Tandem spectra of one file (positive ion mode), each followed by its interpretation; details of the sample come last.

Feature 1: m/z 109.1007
51.0226 = 0.06 [C4H3+ loss of C4H10]
53.0382 = 0.68 [C4H5+ loss of C4H8]
55.0175 = 0.11
55.0538 = 0.27 [C4H7+ loss of C4H6]
58.9322 = 0.08
59.9298 = 0.09
60.9376 = 0.09
65.0381 = 0.16 [C5H5+ loss of C3H8]
66.0459 = 0.11
67.0537 = 1.00 [C5H7+ loss of C3H6]
69.0693 = 0.09 [C5H9+ loss of C3H4]
72.9366 = 0.11
77.0380 = 0.09
79.0536 = 0.45 [C6H7+ loss of C2H6]
80.0488 = 0.08
81.0329 = 0.30
81.0693 = 0.50 [C6H9+ loss of C2H4]
91.0536 = 0.11
94.0406 = 0.43
95.0484 = 0.26
105.0439 = 0.11
109.1004 = 0.29 [C8H13+ (precursor)]
ID: Composition C8H13+; not identified further. Confidence 0.99. It comes off at 1081 s.

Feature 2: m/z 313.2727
55.0537 = 0.11 [C4H7+]
57.0330 = 0.33 [C3H5O+]
57.0693 = 1.00 [C4H9+]
67.0536 = 0.12 [C5H7+]
69.0692 = 0.13 [C5H9+]
71.0848 = 0.60 [C5H11+]
81.0691 = 0.18 [C6H9+]
83.0847 = 0.16 [C6H11+]
84.9589 = 0.04
85.1003 = 0.32 [C6H13+]
89.0588 = 0.05
95.0846 = 0.27 [C7H11+]
97.1003 = 0.09 [C7H13+]
103.0745 = 0.03
109.1002 = 0.13 [C8H13+]
123.1158 = 0.05 [C9H15+ loss of C10H22O3]
239.2357 = 0.03
257.2462 = 0.05 [C16H33O2+ loss of C3H4O]
283.0291 = 0.05
299.0602 = 0.16
300.0601 = 0.02
313.2723 = 0.40 [C19H37O3+ (precursor)]
ID: Composition C19H37O3+; not identified further. Confidence 1.00. It comes off at 1078 s.

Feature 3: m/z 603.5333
55.0538 = 0.52 [C4H7+]
57.0694 = 0.48 [C4H9+]
67.0537 = 0.68 [C5H7+]
69.0693 = 0.72 [C5H9+]
71.0850 = 0.30 [C5H11+]
81.0693 = 0.89 [C6H9+]
82.0727 = 0.14
83.0849 = 0.62 [C6H11+]
85.1005 = 0.18 [C6H13+]
93.0692 = 0.28 [C7H9+]
95.0848 = 1.00 [C7H11+]
96.0883 = 0.20
97.1005 = 0.49 [C7H13+]
107.0847 = 0.17 [C8H11+]
109.1004 = 0.51 [C8H13+]
111.1160 = 0.19 [C8H15+]
121.1003 = 0.31 [C9H13+]
123.1160 = 0.17 [C9H15+]
135.1160 = 0.28 [C10H15+]
149.1315 = 0.18 [C11H17+]
264.2674 = 0.32
586.5885 = 0.16
ID: Ion C39H71O4+, likely [M+H-H2O]+ of C39H72O5; structure open. Confidence 0.92. It comes off at 1080 s.

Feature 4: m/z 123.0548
53.0383 = 0.09 [C4H5+ loss of C2H2N2O]
55.0539 = 0.02
58.9323 = 0.03
59.9299 = 0.04
60.9376 = 0.02
67.0537 = 0.05
68.0490 = 0.01 [C4H6N+ loss of C2HNO]
72.9366 = 0.02
77.9402 = 0.02
78.0333 = 0.02 [C5H4N+ loss of CH3NO]
79.0537 = 0.02
80.0489 = 0.95 [C5H6N+ loss of HNCO]
81.0693 = 0.04
90.9471 = 0.01
95.0485 = 0.02
95.0596 = 0.02
95.0849 = 0.02
96.0437 = 0.29 [C5H6NO+ loss of HCN]
106.0281 = 0.03 [C6H4NO+ loss of NH3]
106.9428 = 0.02
108.9584 = 0.02
123.0545 = 1.00 [C6H7N2O+ (precursor)]
ID: Neutral formula C6H6N2O ([M+H]+); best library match Nicotinamide, SMILES c1ccncc1C(N)=O. Could also be Isonicotinamide (NC(=O)c1ccncc1). It comes off at 1071 s.

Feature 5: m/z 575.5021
55.0539 = 0.27 [C4H7+]
57.0695 = 0.61 [C4H9+]
67.0537 = 0.58 [C5H7+]
69.0693 = 0.39 [C5H9+]
71.0850 = 0.49 [C5H11+]
79.0537 = 0.13 [C6H7+]
81.0693 = 0.94 [C6H9+]
83.0849 = 0.42 [C6H11+]
85.1005 = 0.33 [C6H13+]
93.0692 = 0.25 [C7H9+]
95.0849 = 1.00 [C7H11+]
97.1005 = 0.27 [C7H13+]
107.0849 = 0.14 [C8H11+]
109.1005 = 0.52 [C8H13+]
111.1162 = 0.10 [C8H15+]
121.1003 = 0.18 [C9H13+]
123.1161 = 0.27 [C9H15+]
135.1161 = 0.15 [C10H15+]
137.1317 = 0.14 [C10H17+]
239.2360 = 0.12 [C16H31O+]
263.2362 = 0.16 [C18H31O+]
575.5020 = 0.79 [C37H67O4+ (precursor)]
ID: Ion C37H67O4+, likely [M+H-H2O]+ of C37H68O5; structure open. Class: Glycerolipids. Confidence 0.95. It comes off at 1081 s.

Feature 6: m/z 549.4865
55.0539 = 0.29 [C4H7+]
57.0694 = 0.76 [C4H9+]
67.0537 = 0.42 [C5H7+]
69.0693 = 0.52 [C5H9+]
71.0849 = 0.63 [C5H11+]
79.0535 = 0.13 [C6H7+]
81.0692 = 0.65 [C6H9+]
83.0849 = 0.48 [C6H11+]
85.1004 = 0.31 [C6H13+]
93.0690 = 0.13 [C7H9+]
95.0847 = 0.76 [C7H11+]
97.1004 = 0.37 [C7H13+]
107.0847 = 0.11 [C8H11+]
109.1003 = 0.40 [C8H13+]
111.1166 = 0.12 [C8H15+]
121.1003 = 0.28 [C9H13+]
123.1160 = 0.14 [C9H15+]
135.1160 = 0.25 [C10H15+]
237.2206 = 0.12 [C16H29O+]
239.2357 = 0.12 [C16H31O+]
531.5335 = 0.12
549.4859 = 1.00 [C35H65O4+ (precursor)]
ID: Ion C35H65O4+, likely [M+H-H2O]+ of C35H66O5; structure open. Confidence 0.97. It comes off at 1074 s.

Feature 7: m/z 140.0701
53.0382 = 0.15 [C4H5+ loss of C3H5NO2]
55.0174 = 0.07 [C3H3O+ loss of C4H7NO]
56.0489 = 0.08 [C3H6N+ loss of C4H4O2]
56.9643 = 0.10
62.9286 = 0.30
67.0537 = 0.14 [C5H7+ loss of C2H3NO2]
68.0490 = 0.13 [C4H6N+ loss of C3H4O2]
69.0441 = 0.11
70.0645 = 0.10 [C4H8N+ loss of C3H2O2]
80.0488 = 0.25 [C5H6N+ loss of C2H4O2]
84.0801 = 0.11 [C5H10N+ loss of C2O2]
94.0644 = 1.00 [C6H8N+ loss of CH2O2]
95.0485 = 0.08 [C6H7O+ loss of CH3NO]
96.0436 = 0.10 [C5H6NO+ loss of C2H4O]
108.0436 = 0.40 [C6H6NO+ loss of CH4O]
112.0386 = 0.07 [C5H6NO2+ loss of C2H4]
112.0749 = 0.13 [C6H10NO+ loss of CO]
112.9650 = 0.07
122.0592 = 0.34 [C7H8NO+ loss of H2O]
126.0540 = 0.12 [C6H8NO2+ loss of CH2]
138.0540 = 0.24
140.0697 = 0.37 [C7H10NO2+ (precursor)]
ID: Composition C7H10NO2+; not identified further. Confidence 1.00. It comes off at 1076 s.
Structure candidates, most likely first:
deferiprone, Cc1c(O)c(=O)ccn1C as [M+H]+ (7%)
5-(hydroxymethyl)-1-methylpyrrole-2-carbaldehyde, Cn1c(C=O)ccc1CO as [M+H]+ (6%)
1,4-dimethylpyridin-1-ium-2,3-diol, Cc1cc[n+](C)c(O)c1O as [M+H]+ (3%)
something else (84%)

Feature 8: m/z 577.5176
55.0537 = 0.36 [C4H7+]
57.0693 = 0.87 [C4H9+]
67.0536 = 0.47 [C5H7+]
69.0692 = 0.59 [C5H9+]
71.0848 = 0.62 [C5H11+]
81.0691 = 0.63 [C6H9+]
83.0847 = 0.63 [C6H11+]
85.1003 = 0.38 [C6H13+]
91.0565 = 0.20
93.0689 = 0.14 [C7H9+]
95.0846 = 0.90 [C7H11+]
97.1003 = 0.37 [C7H13+]
109.1002 = 0.46 [C8H13+]
121.1001 = 0.23 [C9H13+]
123.1158 = 0.21 [C9H15+]
135.1156 = 0.21 [C10H15+]
239.0936 = 0.13
239.2359 = 0.16 [C16H31O+]
265.2512 = 0.16 [C18H33O+]
299.0595 = 0.13
355.0679 = 0.12
577.5158 = 1.00 [C37H69O4+ (precursor)]
ID: Tentative composition C37H69O4+. It comes off at 1074 s.

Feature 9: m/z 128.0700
53.0382 = 0.04
54.0335 = 0.03
55.0175 = 0.02
55.0412 = 0.02
55.0538 = 0.13 [C4H7+ loss of C2H3NO2]
56.0491 = 0.03
57.0443 = 0.06
58.0647 = 0.04
65.0381 = 0.03
67.0411 = 0.06
68.0489 = 0.04
70.0646 = 1.00 [C4H8N+ loss of C2H2O2]
71.0486 = 0.02
80.0488 = 0.05 [C5H6N+ loss of CH4O2]
82.0645 = 0.42 [C5H8N+ loss of CH2O2]
83.0723 = 0.05
84.0801 = 0.05 [C5H10N+ loss of CO2]
86.0594 = 0.05 [C4H8NO+ loss of C2H2O]
100.0750 = 0.73 [C5H10NO+ loss of CO]
102.0456 = 0.02
110.0592 = 0.06 [C6H8NO+ loss of H2O]
128.0701 = 0.29 [C6H10NO2+ (precursor)]
ID: Composition C6H10NO2+; not identified further. Confidence 0.99. It comes off at 1079 s.

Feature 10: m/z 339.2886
55.0538 = 0.74 [C4H7+]
57.0331 = 0.46 [C3H5O+]
57.0694 = 0.50 [C4H9+]
67.0537 = 0.47 [C5H7+]
69.0693 = 1.00 [C5H9+]
71.0850 = 0.24 [C5H11+]
79.0535 = 0.13 [C6H7+]
81.0692 = 0.46 [C6H9+]
83.0849 = 0.72 [C6H11+]
85.1004 = 0.12 [C6H13+]
93.0692 = 0.28 [C7H9+]
95.0848 = 0.55 [C7H11+]
97.0639 = 0.12 [C6H9O+]
97.1004 = 0.43 [C7H13+]
107.0847 = 0.19 [C8H11+]
109.1004 = 0.31 [C8H13+]
111.1162 = 0.14 [C8H15+]
121.1003 = 0.31 [C9H13+]
123.1159 = 0.10 [C9H15+]
135.1161 = 0.23 [C10H15+]
149.1315 = 0.11 [C11H17+ loss of C10H22O3]
339.2876 = 0.71 [C21H39O3+ (precursor)]
ID: Ion C21H39O3+, likely [M+H-H2O]+ of C21H40O4; structure open. Class: Glycerolipids. Confidence 0.98. It comes off at 1074 s.

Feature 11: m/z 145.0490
53.0382 = 0.38 [C4H5+ loss of C2H4O4]
55.0174 = 0.31 [C3H3O+ loss of C3H6O3]
56.9644 = 0.35
57.0331 = 0.21 [C3H5O+ loss of C3H4O3]
69.0329 = 0.07 [C4H5O+ loss of C2H4O3]
71.0122 = 0.09 [C3H3O2+ loss of C3H6O2]
71.0486 = 0.53 [C4H7O+ loss of C2H2O3]
81.0329 = 0.16 [C5H5O+ loss of CH2O2 + H2O]
83.0121 = 0.15 [C4H3O2+ loss of C2H6O2]
84.9590 = 0.54
85.0277 = 0.18 [C4H5O2+ loss of C2H4O2]
91.0535 = 0.10
99.0433 = 1.00 [C5H7O2+ loss of CH2O2]
101.0225 = 0.06 [C4H5O3+ loss of C2H4O]
102.9695 = 0.07
105.0691 = 0.11
115.0535 = 0.10
117.0690 = 0.14
127.0382 = 0.17 [C6H7O3+ loss of H2O]
130.0769 = 0.07
130.9320 = 0.08
145.0488 = 0.06 [C6H9O4+ (precursor)]
ID: Composition C6H9O4+; not identified further. Confidence 1.00. It comes off at 1072 s.

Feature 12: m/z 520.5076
55.0539 = 0.23 [C4H7+]
67.0537 = 0.24 [C5H7+]
69.0693 = 0.20 [C5H9+]
73.0462 = 0.23
81.0693 = 0.15 [C6H9+]
83.0849 = 0.24 [C6H11+]
91.0566 = 0.32
93.0692 = 0.18 [C7H9+]
95.0848 = 0.21 [C7H11+]
97.1003 = 0.17 [C7H13+]
149.0439 = 0.20
167.0546 = 0.57
168.0556 = 0.12
264.2677 = 1.00 [C18H34N+]
280.2625 = 0.57 [C18H34NO+]
282.2774 = 0.13 [C18H36NO+]
299.0606 = 0.66
300.0612 = 0.59
301.0592 = 0.35
345.9762 = 0.19
502.4968 = 0.56
520.5079 = 0.41 [C34H66NO2+ (precursor)]
ID: Lipid: Cer 18:1;O2/16:0 (C34H67NO3, [M+H-H2O]+). Double-bond positions are not determined. It comes off at 1075 s.

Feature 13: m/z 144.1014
55.0539 = 0.17 [C4H7+ loss of C3H7NO2]
56.0491 = 0.54 [C3H6N+ loss of C4H8O2]
60.0439 = 0.08 [C2H6NO+ loss of C5H8O]
66.9379 = 0.07
68.0490 = 0.09 [C4H6N+ loss of C3H8O2]
69.0694 = 0.49 [C5H9+ loss of C2H5NO2]
70.0646 = 0.63 [C4H8N+ loss of C3H6O2]
74.0595 = 0.07 [C3H8NO+ loss of C4H6O]
84.0437 = 0.34 [C4H6NO+ loss of C3H8O]
84.0802 = 0.10 [C5H10N+ loss of C2H4O2]
86.0594 = 0.09 [C4H8NO+ loss of C3H6O]
86.0958 = 0.13 [C5H12N+ loss of C2H2O2]
88.0387 = 0.68 [C3H6NO2+ loss of C4H8]
96.0437 = 0.07 [C5H6NO+ loss of C2H8O]
98.0593 = 1.00 [C5H8NO+ loss of C2H6O]
98.0957 = 0.90 [C6H12N+ loss of CH2O2]
115.0535 = 0.15
116.0611 = 0.07
116.1063 = 0.15 [C6H14NO+ loss of CO]
126.0540 = 0.11
129.9949 = 0.21
144.1012 = 0.19 [C7H14NO2+ (precursor)]
ID: Composition C7H14NO2+; not identified further. Possibly formed in the source. Confidence 0.99. It comes off at 1073 s.

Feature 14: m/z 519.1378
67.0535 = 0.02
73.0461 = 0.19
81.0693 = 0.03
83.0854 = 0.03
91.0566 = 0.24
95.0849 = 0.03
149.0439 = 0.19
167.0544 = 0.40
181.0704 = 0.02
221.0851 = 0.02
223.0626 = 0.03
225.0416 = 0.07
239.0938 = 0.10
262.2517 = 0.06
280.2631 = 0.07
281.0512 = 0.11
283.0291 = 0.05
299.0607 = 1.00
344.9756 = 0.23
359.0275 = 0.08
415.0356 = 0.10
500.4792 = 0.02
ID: No annotation. It comes off at 1074 s.

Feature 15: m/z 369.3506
57.0697 = 0.22 [C4H9+]
67.0540 = 0.18 [C5H7+]
69.0696 = 0.27 [C5H9+]
81.0695 = 0.49 [C6H9+]
83.0852 = 0.28 [C6H11+]
93.0695 = 0.21 [C7H9+]
95.0851 = 0.61 [C7H11+]
97.1008 = 0.19 [C7H13+]
105.0695 = 0.22 [C8H9+]
107.0851 = 0.25 [C8H11+]
109.1008 = 0.55 [C8H13+]
119.0851 = 0.20 [C9H11+]
121.1008 = 0.25 [C9H13+]
123.1164 = 0.22 [C9H15+]
133.1007 = 0.26 [C10H13+]
135.1164 = 0.52 [C10H15+]
147.1163 = 0.82 [C11H15+]
149.1320 = 0.25 [C11H17+]
161.1320 = 0.63 [C12H17+]
175.1476 = 0.23 [C13H19+ loss of C14H26]
215.1789 = 0.19 [C16H23+ loss of C11H22]
369.3505 = 1.00 [C27H45+ (precursor)]
ID: Composition C27H45+; not identified further. Confidence 1.00. It comes off at 1079 s.
Structure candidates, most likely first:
Cholestan-3-One, CC(C)CCCC(C)C1CCC2C3CCC4CC(=O)CCC4(C)C3CCC12C as [M+H-H2O]+ (18%)
5-beta-cholestan-3-beta,6-beta-diol, CC(C)CCCC(C)C1CCC2C3CC(O)C4CC(O)CCC4(C)C3CCC12C as [M+H-2H2O]+ (7%)
5beta-cholestane-3alpha,7alpha-diol, CC(C)CCCC(C)C1CCC2C3C(O)CC4CC(O)CCC4(C)C3CCC12C as [M+H-2H2O]+ (6%)
5alpha-Hydroxycholesterol, CC(C)CCCC(C)C1CCC2C3CCC4(O)CC(O)CCC4(C)C3CCC12C as [M+H-2H2O]+ (6%)
CC(C)CCCC(C)C1CCC2C3CCC4CC(O)CC(O)C4(C)C3CCC12C as [M+H-2H2O]+ (5%)
something else (58%)

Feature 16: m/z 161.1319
55.0538 = 0.14 [C4H7+ loss of C8H10]
56.9644 = 0.20
67.0537 = 0.16 [C5H7+ loss of C7H10]
79.0536 = 0.21 [C6H7+ loss of C6H10]
81.0692 = 0.24 [C6H9+ loss of C6H8]
91.0535 = 0.60 [C7H7+ loss of C5H10]
93.0692 = 0.14 [C7H9+ loss of C5H8]
96.9370 = 0.14
103.0233 = 0.25
105.0691 = 1.00 [C8H9+ loss of C4H8]
115.0534 = 0.13
117.0690 = 0.16 [C9H9+ loss of C3H8]
119.0184 = 0.14
119.0294 = 0.30
119.0848 = 0.57 [C9H11+ loss of C3H6]
132.9579 = 0.12
132.9779 = 0.14
133.0337 = 0.37
133.1003 = 0.34 [C10H13+ loss of C2H4]
137.0400 = 0.17
146.9936 = 0.13
161.1316 = 0.37 [C12H17+ (precursor)]
ID: Composition C12H17+; not identified further. Confidence 0.99. It comes off at 1081 s.

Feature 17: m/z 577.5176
55.0538 = 0.35 [C4H7+]
57.0694 = 1.00 [C4H9+]
67.0537 = 0.50 [C5H7+]
69.0693 = 0.57 [C5H9+]
71.0849 = 0.68 [C5H11+]
73.0462 = 0.27
81.0692 = 0.74 [C6H9+]
83.0849 = 0.69 [C6H11+]
84.0883 = 0.13
85.1005 = 0.40 [C6H13+]
91.0567 = 0.28
95.0847 = 0.81 [C7H11+]
96.0882 = 0.23
97.1005 = 0.40 [C7H13+]
109.1003 = 0.46 [C8H13+]
110.1039 = 0.12
121.1003 = 0.26 [C9H13+]
123.1162 = 0.19 [C9H15+]
135.1157 = 0.21 [C10H15+]
167.0543 = 0.14
239.0930 = 0.17
356.0681 = 0.13
ID: Composition C37H69O4+; not identified further. Confidence 1.00. It comes off at 1075 s.

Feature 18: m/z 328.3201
57.0695 = 0.10 [C4H9+]
67.0538 = 0.03
71.0849 = 0.06 [C5H11+]
72.0802 = 1.00 [C4H10N+]
81.0694 = 0.04 [C6H9+]
85.1009 = 0.03
90.0907 = 0.26 [C4H12NO+]
95.0850 = 0.05 [C7H11+]
109.1005 = 0.03
164.9192 = 0.03
283.2624 = 0.51
314.2075 = 0.04
328.3200 = 0.23 [C20H42NO2+ (precursor)]
ID: Ion C20H42NO2+, likely [M+H]+ of C20H41NO2; structure open. Confidence 0.96. It comes off at 1081 s.
Structure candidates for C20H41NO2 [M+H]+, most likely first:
2-(dimethylamino)ethyl hexadecanoate, CCCCCCCCCCCCCCCC(=O)OCCN(C)C (16%)
1-(dimethylamino)ethyl hexadecanoate, CCCCCCCCCCCCCCCC(=O)OC(C)N(C)C (9%)
something else (75%)

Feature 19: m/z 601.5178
55.0539 = 0.32 [C4H7+]
57.0695 = 0.24 [C4H9+]
67.0537 = 0.68 [C5H7+]
69.0694 = 0.48 [C5H9+]
71.0850 = 0.13 [C5H11+]
79.0536 = 0.19 [C6H7+]
81.0693 = 0.91 [C6H9+]
83.0849 = 0.44 [C6H11+]
93.0693 = 0.32 [C7H9+]
95.0849 = 1.00 [C7H11+]
97.1004 = 0.21 [C7H13+]
107.0848 = 0.24 [C8H11+]
109.1005 = 0.52 [C8H13+]
119.0847 = 0.10 [C9H11+]
121.1005 = 0.27 [C9H13+]
123.1161 = 0.23 [C9H15+]
133.1003 = 0.12 [C10H13+]
135.1159 = 0.25 [C10H15+]
147.1163 = 0.10 [C11H15+]
149.1313 = 0.11 [C11H17+]
263.2358 = 0.11 [C18H31O+]
601.5165 = 0.79 [C39H69O4+ (precursor)]
ID: Ion C39H69O4+, likely [M+H-H2O]+ of C39H70O5; structure open. Confidence 0.91. It comes off at 1080 s.

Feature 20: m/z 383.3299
57.0695 = 0.12 [C4H9+]
67.0537 = 0.05 [C5H7+]
69.0696 = 0.09 [C5H9+]
71.0851 = 0.07 [C5H11+]
81.0693 = 0.13 [C6H9+]
83.0486 = 0.12 [C5H7O+]
83.0849 = 0.11 [C6H11+]
93.0694 = 0.05 [C7H9+]
95.0848 = 0.20 [C7H11+]
97.0641 = 1.00 [C6H9O+]
105.0691 = 0.05 [C8H9+]
107.0848 = 0.07 [C8H11+]
109.0640 = 0.97 [C7H9O+]
109.1002 = 0.11 [C8H13+]
121.1006 = 0.06 [C9H13+]
123.0795 = 0.16 [C8H11O+]
123.1166 = 0.05 [C9H15+]
147.1165 = 0.05 [C11H15+]
149.1317 = 0.08 [C11H17+]
159.1155 = 0.09 [C12H15+]
339.2186 = 0.05
367.3353 = 0.15
ID: Composition C27H43O+; not identified further. Confidence 1.00. It comes off at 1074 s.
Structure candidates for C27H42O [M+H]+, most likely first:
CC(C)=CCCC(C)C1CCC2C3CC=C4CC(=O)CCC4(C)C3CCC12C (30%)
CCC(C)C=CC(C)C1CCC2C3CCC4=CC(=O)CCC4(C)C3CCC12C (6%)
something else (64%)

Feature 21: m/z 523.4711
55.0538 = 0.07 [C4H7+]
57.0695 = 1.00 [C4H9+]
67.0537 = 0.18 [C5H7+]
69.0693 = 0.20 [C5H9+]
71.0850 = 0.68 [C5H11+]
81.0692 = 0.28 [C6H9+]
83.0849 = 0.29 [C6H11+]
85.1005 = 0.47 [C6H13+]
95.0849 = 0.56 [C7H11+]
97.1003 = 0.14 [C7H13+]
109.1004 = 0.33 [C8H13+]
111.1159 = 0.08 [C8H15+]
123.1163 = 0.15 [C9H15+]
137.1312 = 0.12 [C10H17+]
211.2051 = 0.15 [C14H27O+]
233.0693 = 0.06
239.2360 = 0.08 [C16H31O+]
301.0598 = 0.07
303.0574 = 0.07
429.1651 = 0.05
431.7916 = 0.05
523.4706 = 0.72 [C33H63O4+ (precursor)]
ID: Ion C33H63O4+, likely [M+H-H2O]+ of C33H64O5; structure open. Confidence 0.94. It comes off at 1072 s.

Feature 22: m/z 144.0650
55.0538 = 0.14 [C4H7+ loss of C2H3NO3]
56.0491 = 0.43 [C3H6N+ loss of C3H4O3]
60.0439 = 0.09 [C2H6NO+ loss of C4H4O2]
68.0489 = 0.10 [C4H6N+ loss of C2H4O3]
69.0693 = 0.45 [C5H9+ loss of CHNO3]
70.0646 = 0.57 [C4H8N+ loss of C2H2O3]
80.0489 = 0.07 [C5H6N+ loss of CH2O2 + H2O]
84.0437 = 0.32 [C4H6NO+ loss of C2H4O2]
84.0801 = 0.10
86.0957 = 0.12
88.0386 = 0.72 [C3H6NO2+ loss of C3H4O]
96.0437 = 0.10 [C5H6NO+ loss of CH4O2]
98.0593 = 1.00 [C5H8NO+ loss of CH2O2]
98.0957 = 0.86
111.9842 = 0.06
115.0534 = 0.11
116.0614 = 0.06
116.1062 = 0.12
117.0691 = 0.09
126.0540 = 0.09 [C6H8NO2+ loss of H2O]
129.9947 = 0.17
144.0648 = 0.35 [C6H10NO3+ (precursor)]
ID: Composition C6H10NO3+; not identified further. Confidence 0.98. It comes off at 1076 s.

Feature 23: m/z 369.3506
57.0693 = 0.39 [C4H9+]
69.0692 = 0.39 [C5H9+]
73.0461 = 0.43
81.0691 = 0.83 [C6H9+]
83.0847 = 0.40 [C6H11+]
91.0564 = 0.55
95.0846 = 0.89 [C7H11+]
96.0880 = 0.29
107.0846 = 0.39 [C8H11+]
109.1002 = 0.75 [C8H13+]
110.1037 = 0.34
121.1001 = 0.33 [C9H13+]
123.1159 = 0.31 [C9H15+]
133.1001 = 0.33 [C10H13+]
135.1158 = 0.66 [C10H15+]
136.1191 = 0.37
147.1158 = 1.00 [C11H15+]
148.1190 = 0.72
149.1312 = 0.30 [C11H17+]
161.1313 = 0.71 [C12H17+]
162.1347 = 0.54
285.0082 = 0.44
ID: Tentative composition C27H45+. Confidence 0.78. It comes off at 1079 s.

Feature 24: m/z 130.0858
55.0538 = 0.21 [C4H7+ loss of C2H5NO2]
56.0491 = 0.18 [C3H6N+ loss of C3H6O2]
57.0695 = 0.03
58.0647 = 0.02
59.0487 = 0.01
67.0537 = 0.04 [C5H7+ loss of CH5NO2]
70.0646 = 0.05 [C4H8N+ loss of C2H4O2]
72.0802 = 0.08 [C4H10N+ loss of C2H2O2]
73.0517 = 0.01
82.0645 = 0.05 [C5H8N+ loss of CH4O2]
84.0438 = 0.27 [C4H6NO+ loss of C2H6O]
84.0801 = 1.00 [C5H10N+ loss of CH2O2]
95.0484 = 0.02
102.0906 = 0.05 [C5H12NO+ loss of CO]
103.0534 = 0.03
112.0749 = 0.02
115.0534 = 0.01
130.0855 = 0.09 [C6H12NO2+ (precursor)]
ID: Composition C6H12NO2+; not identified further. Confidence 1.00. It comes off at 1073 s.

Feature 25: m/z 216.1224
55.9341 = 0.13
56.9644 = 0.15
70.0646 = 0.23 [C4H8N+ loss of C6H10O4]
71.0485 = 0.26 [C4H7O+ loss of C6H11NO3]
72.0806 = 0.12 [C4H10N+ loss of C6H8O4]
81.0327 = 0.12 [C5H5O+ loss of C5H13NO3]
84.0803 = 0.34 [C5H10N+ loss of C5H8O4]
84.9591 = 0.25
86.0595 = 0.07 [C4H8NO+ loss of C6H10O3]
91.0534 = 0.06 [C7H7+ loss of C3H11NO4]
110.0591 = 0.09 [C6H8NO+ loss of C4H10O3]
126.0906 = 0.64 [C7H12NO+ loss of C3H6O3]
128.0695 = 0.09 [C6H10NO2+ loss of C4H8O2]
170.0955 = 0.13
171.9211 = 0.26
180.1017 = 0.06 [C10H14NO2+ loss of 2 H2O]
188.0908 = 0.07 [C8H14NO4+ loss of C2H4]
188.9241 = 0.08
192.9104 = 0.11
198.1115 = 0.84 [C10H16NO3+ loss of H2O]
210.9192 = 0.08
216.1221 = 1.00 [C10H18NO4+ (precursor)]
ID: Ion C10H18NO4+, likely [M+H]+ of C10H17NO4; structure open. Confidence 0.71. It comes off at 1073 s.

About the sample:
Species: Homo sapiens
Acquired on: Orbitrap Fusion Lumos
Study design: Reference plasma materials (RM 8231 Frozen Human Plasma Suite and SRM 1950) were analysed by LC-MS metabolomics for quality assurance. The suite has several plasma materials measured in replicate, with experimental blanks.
Sample: extract: cold ethanol protein precipitation; material: plasma (NIST RM 8231 suite); method: C18 HSS T3, positive mode; group: suite 3 material C
Title: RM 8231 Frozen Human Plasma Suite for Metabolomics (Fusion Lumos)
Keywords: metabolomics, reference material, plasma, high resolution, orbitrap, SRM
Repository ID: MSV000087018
